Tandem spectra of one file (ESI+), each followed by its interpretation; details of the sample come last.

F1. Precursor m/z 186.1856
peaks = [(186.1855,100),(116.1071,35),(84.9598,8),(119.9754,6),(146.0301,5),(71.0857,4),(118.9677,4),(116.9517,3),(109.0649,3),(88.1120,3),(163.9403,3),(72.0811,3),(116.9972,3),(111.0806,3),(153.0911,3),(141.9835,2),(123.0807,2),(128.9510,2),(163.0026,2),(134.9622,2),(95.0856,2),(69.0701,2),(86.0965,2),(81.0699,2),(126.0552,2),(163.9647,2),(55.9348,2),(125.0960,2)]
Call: C11H24NO+; most likely C11H23NO as [M+H]+. No structure assigned. Confidence 0.91. Retention 264 s.
Fragment ions: 69.0701 = C5H9+ (C6H15NO lost); 71.0857 = C5H11+ (C6H13NO lost); 72.0811 = C4H10N+ (C7H14O lost); 81.0699 = C6H9+ (C5H15NO lost); 86.0965 = C5H12N+ (C6H12O lost); 88.1120 = C5H14N+ (C6H10O lost); 95.0856 = C7H11+ (C4H13NO lost); 116.1071 = C6H14NO+ (C5H10 lost); 186.1855 = precursor

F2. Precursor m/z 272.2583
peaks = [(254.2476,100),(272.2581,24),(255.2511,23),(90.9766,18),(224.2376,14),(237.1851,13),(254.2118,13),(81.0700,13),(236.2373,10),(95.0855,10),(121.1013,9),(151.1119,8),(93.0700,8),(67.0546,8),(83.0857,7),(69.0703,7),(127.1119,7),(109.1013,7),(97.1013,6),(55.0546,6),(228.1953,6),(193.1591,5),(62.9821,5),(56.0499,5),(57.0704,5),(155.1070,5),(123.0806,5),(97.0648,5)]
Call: C16H34NO2+; most likely C16H33NO2 as [M+H]+. No structure assigned. Confidence 0.93. Retention 264 s.
Fragment ions: 55.0546 = C4H7+; 56.0499 = C3H6N+; 57.0704 = C4H9+; 67.0546 = C5H7+; 69.0703 = C5H9+; 81.0700 = C6H9+ (C10H25NO2 lost); 83.0857 = C6H11+ (C10H23NO2 lost); 93.0700 = C7H9+ (C9H25NO2 lost); 95.0855 = C7H11+ (C9H23NO2 lost); 97.0648 = C6H9O+ (C10H25NO lost); 97.1013 = C7H13+ (C9H21NO2 lost); 109.1013 = C8H13+ (C8H21NO2 lost); 121.1013 = C9H13+ (C7H21NO2 lost); 123.0806 = C8H11O+ (C8H23NO lost); 127.1119 = C8H15O+ (C8H19NO lost); 224.2376 = C15H30N+ (CH4O2 lost); 228.1953 = C13H26NO2+ (C3H8 lost); 236.2373 = C16H30N+ (2 H2O lost); 254.2476 = C16H32NO+ (H2O lost); 272.2581 = precursor

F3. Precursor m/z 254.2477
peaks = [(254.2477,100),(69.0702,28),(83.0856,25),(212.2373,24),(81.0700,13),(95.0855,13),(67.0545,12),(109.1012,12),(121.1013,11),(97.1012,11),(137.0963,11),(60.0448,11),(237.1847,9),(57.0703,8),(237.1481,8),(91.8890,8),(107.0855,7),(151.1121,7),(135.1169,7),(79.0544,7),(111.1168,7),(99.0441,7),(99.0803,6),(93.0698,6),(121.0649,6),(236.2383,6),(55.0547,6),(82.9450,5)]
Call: Ion formula C16H32NO+; adduct and structure open. Confidence 1.00. May be an in-source fragment of F2. Retention 262 s.
Fragment ions: 55.0547 = C4H7+ (C12H25NO lost); 57.0703 = C4H9+ (C12H23NO lost); 60.0448 = C2H6NO+ (C14H26 lost); 67.0545 = C5H7+ (C11H25NO lost); 69.0702 = C5H9+ (C11H23NO lost); 79.0544 = C6H7+ (C10H25NO lost); 81.0700 = C6H9+ (C10H23NO lost); 83.0856 = C6H11+ (C10H21NO lost); 93.0698 = C7H9+ (C9H23NO lost); 95.0855 = C7H11+ (C9H21NO lost); 97.1012 = C7H13+ (C9H19NO lost); 99.0803 = C6H11O+ (C10H21N lost); 107.0855 = C8H11+ (C8H21NO lost); 109.1012 = C8H13+ (C8H19NO lost); 111.1168 = C8H15+ (C8H17NO lost); 121.1013 = C9H13+ (C7H19NO lost); 135.1169 = C10H15+ (C6H17NO lost); 137.0963 = C9H13O+ (C7H19N lost); 212.2373 = C14H30N+ (C2H2O lost); 236.2383 = C16H30N+ (H2O lost); 254.2477 = precursor

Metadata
Source: Homo sapiens
MS platform: Q Exactive
Preparation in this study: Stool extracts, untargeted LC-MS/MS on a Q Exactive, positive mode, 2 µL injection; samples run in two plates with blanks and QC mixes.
Clinical group: schizophrenia
Material: stool
Method: positive mode, Q Exactive
Study: Schizophrenia and aging study
